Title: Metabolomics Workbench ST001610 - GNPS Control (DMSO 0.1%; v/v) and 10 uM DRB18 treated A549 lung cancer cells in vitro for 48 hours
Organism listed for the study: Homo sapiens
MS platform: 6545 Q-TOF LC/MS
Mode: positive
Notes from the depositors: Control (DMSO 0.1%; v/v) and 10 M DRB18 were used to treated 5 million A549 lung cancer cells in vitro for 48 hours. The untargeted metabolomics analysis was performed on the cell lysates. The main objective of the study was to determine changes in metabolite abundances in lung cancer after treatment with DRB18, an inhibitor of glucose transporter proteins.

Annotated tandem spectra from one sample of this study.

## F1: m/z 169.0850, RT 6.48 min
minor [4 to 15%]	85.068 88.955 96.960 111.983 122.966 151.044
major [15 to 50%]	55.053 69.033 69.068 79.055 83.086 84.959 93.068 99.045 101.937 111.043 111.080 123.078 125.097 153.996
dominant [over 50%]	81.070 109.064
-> Composition C9H13O3+; not identified further. Confidence 0.98.
Assigned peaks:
  55.053 = C4H7+
  69.033 = C4H5O+
  79.055 = C6H7+ (C3H6O3 lost)
  81.070 = C6H9+ (C3H4O3 lost)
  83.086 = C6H11+ (C3H2O3 lost)
  99.045 = C5H7O2+ (C4H6O lost)
  109.064 = C7H9O+ (C2H4O2 lost)
  111.043 = C6H7O2+ (C3H6O lost)
  111.080 = C7H11O+ (C2H2O2 lost)

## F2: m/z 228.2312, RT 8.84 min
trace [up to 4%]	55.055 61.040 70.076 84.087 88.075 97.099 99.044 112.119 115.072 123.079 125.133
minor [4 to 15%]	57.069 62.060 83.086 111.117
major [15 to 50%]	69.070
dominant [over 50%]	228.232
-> Ion C14H30NO+, likely [M+H]+ of C14H29NO; structure open. Confidence 0.95.
Assigned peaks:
  55.055 = C4H7+
  57.069 = C4H9+
  62.060 = C2H8NO+
  69.070 = C5H9+
  83.086 = C6H11+
  88.075 = C4H10NO+
  111.117 = C8H15+
  125.133 = C9H17+
  228.232 = C14H30NO+ (precursor)

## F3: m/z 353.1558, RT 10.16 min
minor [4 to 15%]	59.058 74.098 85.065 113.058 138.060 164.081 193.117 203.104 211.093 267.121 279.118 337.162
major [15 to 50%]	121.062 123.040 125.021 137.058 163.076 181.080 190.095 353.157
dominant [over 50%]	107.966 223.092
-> Unknown.

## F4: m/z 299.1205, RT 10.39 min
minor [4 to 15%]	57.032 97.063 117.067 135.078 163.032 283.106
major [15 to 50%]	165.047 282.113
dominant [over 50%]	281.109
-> Ion C17H19N2OS+, likely [M+H]+ of C17H18N2OS; structure open. Confidence 0.94.
Ranked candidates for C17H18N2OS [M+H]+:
  Cc1ccc2nc(SCC(C)(O)c3ccccc3)[nH]c2c1 (0.23)
  something else (0.77)
Assigned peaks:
  57.032 = C3H5O+
  163.032 = C8H7N2S+
  165.047 = C8H9N2S+
  281.109 = C17H17N2S+ (H2O lost)

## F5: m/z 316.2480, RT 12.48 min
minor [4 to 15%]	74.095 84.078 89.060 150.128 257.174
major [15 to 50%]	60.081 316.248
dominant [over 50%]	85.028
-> Lipid: CAR 10:0 (C17H33NO4, [M+H]+).
Assigned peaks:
  60.081 = C3H10N+
  74.095 = C4H12N+
  85.028 = C4H5O2+
  150.128 = C10H16N+
  257.174 = C14H25O4+ (C3H9N lost)
  316.248 = C17H34NO4+ (precursor)

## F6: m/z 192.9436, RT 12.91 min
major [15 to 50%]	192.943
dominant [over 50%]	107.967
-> Unassigned.

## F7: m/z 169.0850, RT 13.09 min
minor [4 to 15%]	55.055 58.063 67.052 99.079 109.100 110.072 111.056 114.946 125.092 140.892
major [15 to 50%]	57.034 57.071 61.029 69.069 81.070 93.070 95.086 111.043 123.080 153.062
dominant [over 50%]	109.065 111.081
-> Composition C9H13O3+; not identified further. Confidence 0.99.
Assigned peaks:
  55.055 = C4H7+
  57.034 = C3H5O+
  61.029 = C2H5O2+
  69.069 = C5H9+
  81.070 = C6H9+ (C3H4O3 lost)
  93.070 = C7H9+ (C2H4O3 lost)
  95.086 = C7H11+ (C2H2O3 lost)
  109.065 = C7H9O+ (C2H4O2 lost)
  111.043 = C6H7O2+ (C3H6O lost)
  111.081 = C7H11O+ (C2H2O2 lost)
  123.080 = C8H11O+ (CH2O2 lost)

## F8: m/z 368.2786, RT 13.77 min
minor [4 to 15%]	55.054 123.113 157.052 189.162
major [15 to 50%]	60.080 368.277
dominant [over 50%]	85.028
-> [M+H]+ of CAR 14:2, C21H37NO4 (rule-based lipid annotation). Double-bond position and branching are not determined.
Assigned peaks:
  55.054 = C4H7+
  60.080 = C3H10N+
  85.028 = C4H5O2+
  189.162 = C14H21+
  368.277 = C21H38NO4+ (precursor)

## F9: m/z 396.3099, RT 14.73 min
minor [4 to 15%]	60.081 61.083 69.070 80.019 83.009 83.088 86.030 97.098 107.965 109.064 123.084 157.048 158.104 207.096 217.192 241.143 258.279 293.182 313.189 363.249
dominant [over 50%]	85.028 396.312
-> Composition C23H42NO4+; not identified further. Likely class: Fatty Acyls. Confidence 0.99.
Assigned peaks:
  60.081 = C3H10N+
  69.070 = C5H9+
  85.028 = C4H5O2+
  109.064 = C7H9O+
  157.048 = C7H9O4+
  241.143 = C13H21O4+
  258.279 = C16H36NO+
  396.312 = C23H42NO4+ (precursor)

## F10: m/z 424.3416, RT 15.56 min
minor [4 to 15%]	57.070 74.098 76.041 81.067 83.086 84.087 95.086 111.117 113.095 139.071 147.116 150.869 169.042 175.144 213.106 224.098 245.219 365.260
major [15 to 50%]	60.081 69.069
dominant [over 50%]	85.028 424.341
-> Composition C25H46NO4+; not identified further. Confidence 0.96.
Assigned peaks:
  57.070 = C4H9+
  60.081 = C3H10N+
  69.069 = C5H9+
  74.098 = C4H12N+
  83.086 = C6H11+
  85.028 = C4H5O2+
  95.086 = C7H11+
  111.117 = C8H15+
  113.095 = C7H13O+
  147.116 = C11H15+
  424.341 = C25H46NO4+ (precursor)

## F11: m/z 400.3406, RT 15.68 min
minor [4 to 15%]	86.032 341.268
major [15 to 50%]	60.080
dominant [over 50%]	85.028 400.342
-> Composition C23H46NO4+; not identified further. Confidence 1.00.
Assigned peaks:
  60.080 = C3H10N+
  85.028 = C4H5O2+
  341.268 = C20H37O4+ (C3H9N lost)
  400.342 = C23H46NO4+ (precursor)

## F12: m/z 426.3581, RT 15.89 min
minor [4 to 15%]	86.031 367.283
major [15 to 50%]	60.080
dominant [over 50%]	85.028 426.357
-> Composition C25H48NO4+; not identified further. Confidence 1.00.
Assigned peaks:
  60.080 = C3H10N+
  85.028 = C4H5O2+
  367.283 = C22H39O4+ (C3H9N lost)
  426.357 = C25H48NO4+ (precursor)

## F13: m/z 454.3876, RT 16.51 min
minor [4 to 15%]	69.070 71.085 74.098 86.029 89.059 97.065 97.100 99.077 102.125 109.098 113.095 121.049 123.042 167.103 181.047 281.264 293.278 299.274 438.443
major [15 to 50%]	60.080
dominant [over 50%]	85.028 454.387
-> Composition C27H52NO4+; not identified further. Confidence 0.96.
Assigned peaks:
  60.080 = C3H10N+
  69.070 = C5H9+
  71.085 = C5H11+
  85.028 = C4H5O2+
  97.065 = C6H9O+
  113.095 = C7H13O+
  121.049 = C4H9O4+
  454.387 = C27H52NO4+ (precursor)

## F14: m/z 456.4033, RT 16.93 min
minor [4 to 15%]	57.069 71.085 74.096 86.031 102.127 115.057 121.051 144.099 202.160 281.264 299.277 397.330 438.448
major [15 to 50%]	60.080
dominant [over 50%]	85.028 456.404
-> [M+H]+ of CAR 20:0, C27H53NO4 (rule-based lipid annotation). The spectrum gives chain length, not branching or attachment site.
Assigned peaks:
  57.069 = C4H9+
  60.080 = C3H10N+
  71.085 = C5H11+
  74.096 = C4H12N+
  85.028 = C4H5O2+
  102.127 = C6H16N+
  397.330 = C24H45O4+ (C3H9N lost)
  456.404 = C27H54NO4+ (precursor)

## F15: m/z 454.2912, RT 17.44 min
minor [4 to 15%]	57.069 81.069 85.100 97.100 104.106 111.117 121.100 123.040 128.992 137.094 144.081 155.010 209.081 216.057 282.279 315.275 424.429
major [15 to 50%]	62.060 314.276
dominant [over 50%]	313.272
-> LPE 16:0, C21H44NO7P, [M+H]+; lysophosphatidylethanolamine by its class-specific fragments.
Assigned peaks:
  57.069 = C4H9+
  62.060 = C2H8NO+
  81.069 = C6H9+
  85.100 = C6H13+
  97.100 = C7H13+
  111.117 = C8H15+
  121.100 = C9H13+
  144.081 = C10H10N+
  155.010 = C3H8O5P+
  209.081 = C11H13O4+
  282.279 = C18H36NO+
  313.272 = C19H37O3+

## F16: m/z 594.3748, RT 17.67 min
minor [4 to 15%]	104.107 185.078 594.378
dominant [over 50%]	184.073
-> No confident match or formula.

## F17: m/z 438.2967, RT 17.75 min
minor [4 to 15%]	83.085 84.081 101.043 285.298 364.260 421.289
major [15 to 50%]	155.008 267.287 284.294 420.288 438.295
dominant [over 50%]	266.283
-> Ion C21H45NO6P+, likely [M+H]+ of C21H44NO6P; structure open. Confidence 0.94.
Assigned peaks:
  83.085 = C6H11+
  84.081 = C5H10N+
  266.283 = C18H36N+
  284.294 = C18H38NO+
  364.260 = C18H39NO4P+ (C3H6O2 lost)
  420.288 = C21H43NO5P+ (H2O lost)
  438.295 = C21H45NO6P+ (precursor)

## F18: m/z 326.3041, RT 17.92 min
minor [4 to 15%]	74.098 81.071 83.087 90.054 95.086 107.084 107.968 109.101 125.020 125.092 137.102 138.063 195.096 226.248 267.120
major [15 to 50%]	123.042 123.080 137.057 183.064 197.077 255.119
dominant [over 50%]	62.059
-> [M+H]+ of NAE 18:1, C20H39NO2 (rule-based lipid annotation).
Assigned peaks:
  62.059 = C2H8NO+
  81.071 = C6H9+
  90.054 = C3H8NO2+
  95.086 = C7H11+
  107.084 = C8H11+
  109.101 = C8H13+
  123.080 = C8H11O+
